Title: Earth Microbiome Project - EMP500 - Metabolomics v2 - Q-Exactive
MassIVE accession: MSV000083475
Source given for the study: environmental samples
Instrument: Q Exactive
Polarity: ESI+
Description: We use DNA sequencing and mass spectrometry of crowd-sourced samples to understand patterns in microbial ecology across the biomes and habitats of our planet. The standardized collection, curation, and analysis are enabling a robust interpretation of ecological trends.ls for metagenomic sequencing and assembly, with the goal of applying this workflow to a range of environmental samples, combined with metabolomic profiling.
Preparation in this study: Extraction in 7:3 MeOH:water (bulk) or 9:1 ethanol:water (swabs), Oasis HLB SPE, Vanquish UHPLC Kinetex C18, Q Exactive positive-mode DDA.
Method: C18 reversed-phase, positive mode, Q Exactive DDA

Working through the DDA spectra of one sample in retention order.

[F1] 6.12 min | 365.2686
mz 69.070; intensity 21; ann C5H9+
mz 81.070; intensity 18; ann C6H9+
mz 109.065; intensity 18; ann C7H9O+
mz 121.101; intensity 25; ann C9H13+
mz 165.127; intensity 26; ann C11H17O+
mz 179.143; intensity 20; ann C12H19O+
mz 181.159; intensity 33; ann C12H21O+
mz 329.248; intensity 20; ann C22H33O2+ loss of 2 H2O
mz 347.258; intensity 100; ann C22H35O3+ loss of H2O
mz 365.267; intensity 40; ann C22H37O4+ (precursor)
Interpretation: Composition C22H37O4+; not identified further. Estimated probability 1.00.

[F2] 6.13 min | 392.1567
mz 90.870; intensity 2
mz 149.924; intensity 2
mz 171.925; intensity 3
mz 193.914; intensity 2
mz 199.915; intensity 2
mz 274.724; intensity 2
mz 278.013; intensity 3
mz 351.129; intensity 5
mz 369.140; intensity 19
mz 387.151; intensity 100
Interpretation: No confident match or formula.

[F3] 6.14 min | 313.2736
mz 57.034; intensity 24; ann C3H5O+
mz 57.070; intensity 66; ann C4H9+
mz 69.070; intensity 14; ann C5H9+
mz 71.086; intensity 52; ann C5H11+
mz 81.070; intensity 20; ann C6H9+
mz 83.086; intensity 17; ann C6H11+
mz 85.101; intensity 33; ann C6H13+
mz 95.086; intensity 31; ann C7H11+
mz 109.101; intensity 17; ann C8H13+
mz 313.273; intensity 100; ann C19H37O3+ (precursor)
Interpretation: Composition C19H37O3+; not identified further. Class: Glycerolipids. Estimated probability 1.00.

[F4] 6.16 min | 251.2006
mz 67.055; intensity 51; ann C5H7+
mz 81.070; intensity 60; ann C6H9+
mz 85.101; intensity 41; ann C6H13+
mz 93.070; intensity 32; ann C7H9+
mz 95.085; intensity 76; ann C7H11+
mz 109.101; intensity 57; ann C8H13+
mz 113.096; intensity 43; ann C7H13O+
mz 125.096; intensity 43; ann C8H13O+
mz 155.107; intensity 75; ann C9H15O2+ loss of C7H12
mz 251.200; intensity 100; ann C16H27O2+ (precursor)
Interpretation: Composition C16H27O2+; not identified further. Estimated probability 1.00.

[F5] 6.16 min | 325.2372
mz 71.086; intensity 29; ann C5H11+
mz 81.070; intensity 33; ann C6H9+
mz 93.070; intensity 19; ann C7H9+
mz 95.086; intensity 34; ann C7H11+
mz 99.080; intensity 27; ann C6H11O+
mz 109.065; intensity 18; ann C7H9O+
mz 165.127; intensity 79; ann C11H17O+
mz 261.221; intensity 31; ann C18H29O+ loss of CH2O2 + H2O
mz 289.217; intensity 48; ann C19H29O2+ loss of 2 H2O
mz 307.227; intensity 100; ann C19H31O3+ loss of H2O
Interpretation: Composition C19H33O4+; not identified further. Estimated probability 1.00.

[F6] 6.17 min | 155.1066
mz 67.055; intensity 19; ann C5H7+ loss of C4H8O2
mz 68.997; intensity 19; ann C3HO2+ loss of C6H14
mz 69.070; intensity 9; ann C5H9+ loss of C4H6O2
mz 71.013; intensity 60; ann C3H3O2+ loss of C6H12
mz 72.937; intensity 12
mz 99.044; intensity 24; ann C5H7O2+ loss of C4H8
mz 113.060; intensity 35; ann C6H9O2+ loss of C3H6
mz 113.964; intensity 24
mz 131.974; intensity 10
mz 155.107; intensity 100; ann C9H15O2+ (precursor)
Interpretation: C9H15O2+; most likely C9H14O2 as [M+H]+. No structure assigned. Estimated probability 0.94.

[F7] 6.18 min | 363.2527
mz 55.018; intensity 37; ann C3H3O+
mz 81.070; intensity 27; ann C6H9+
mz 95.086; intensity 19; ann C7H11+
mz 97.065; intensity 100; ann C6H9O+
mz 107.086; intensity 19; ann C8H11+
mz 119.085; intensity 19; ann C9H11+
mz 147.117; intensity 29; ann C11H15+
mz 261.185; intensity 26; ann C17H25O2+
mz 345.243; intensity 50; ann C22H33O3+ loss of H2O
mz 363.254; intensity 26; ann C22H35O4+ (precursor)
Interpretation: Composition C22H35O4+; not identified further. Estimated probability 0.99.

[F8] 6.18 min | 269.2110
mz 67.055; intensity 17; ann C5H7+
mz 81.070; intensity 28; ann C6H9+
mz 95.086; intensity 16; ann C7H11+
mz 109.101; intensity 12; ann C8H13+
mz 113.096; intensity 17; ann C7H13O+
mz 125.096; intensity 13; ann C8H13O+
mz 141.127; intensity 18; ann C9H17O+
mz 155.107; intensity 100; ann C9H15O2+
mz 223.206; intensity 14; ann C15H27O+ loss of CH2O2
mz 251.201; intensity 19; ann C16H27O2+ loss of H2O
Interpretation: Composition C16H29O3+; not identified further. Estimated probability 0.99.

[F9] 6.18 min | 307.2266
mz 71.086; intensity 8; ann C5H11+
mz 81.070; intensity 7; ann C6H9+
mz 95.086; intensity 9; ann C7H11+
mz 99.080; intensity 6; ann C6H11O+
mz 109.065; intensity 20; ann C7H9O+
mz 165.127; intensity 100; ann C11H17O+
mz 251.164; intensity 10; ann C15H23O3+ loss of C4H8
mz 261.221; intensity 7; ann C18H29O+ loss of CH2O2
mz 289.216; intensity 19; ann C19H29O2+ loss of H2O
mz 307.227; intensity 77; ann C19H31O3+ (precursor)
Interpretation: Composition C19H31O3+; not identified further. Estimated probability 1.00.

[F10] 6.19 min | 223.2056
mz 55.018; intensity 23; ann C3H3O+
mz 55.055; intensity 24; ann C4H7+
mz 57.034; intensity 26; ann C3H5O+
mz 67.055; intensity 26; ann C5H7+
mz 81.070; intensity 64; ann C6H9+
mz 95.085; intensity 39; ann C7H11+
mz 97.101; intensity 22; ann C7H13+
mz 125.096; intensity 68; ann C8H13O+ loss of C7H14
mz 141.127; intensity 100; ann C9H17O+ loss of C6H10
mz 223.206; intensity 92; ann C15H27O+ (precursor)
Interpretation: Composition C15H27O+; not identified further. Estimated probability 1.00.

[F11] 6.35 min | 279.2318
mz 67.055; intensity 74; ann C5H7+
mz 81.070; intensity 100; ann C6H9+
mz 93.070; intensity 9; ann C7H9+
mz 95.085; intensity 93; ann C7H11+
mz 109.101; intensity 37; ann C8H13+
mz 123.117; intensity 21; ann C9H15+
mz 135.117; intensity 9; ann C10H15+
mz 137.132; intensity 15; ann C10H17+
mz 173.132; intensity 11
mz 279.232; intensity 27; ann C18H31O2+ (precursor)
Interpretation: Composition C18H31O2+; not identified further. Class: Fatty Acyls. Estimated probability 1.00.

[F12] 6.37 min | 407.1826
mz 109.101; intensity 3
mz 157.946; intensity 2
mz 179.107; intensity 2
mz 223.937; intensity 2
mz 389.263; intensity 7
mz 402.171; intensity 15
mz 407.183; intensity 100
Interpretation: Unassigned.
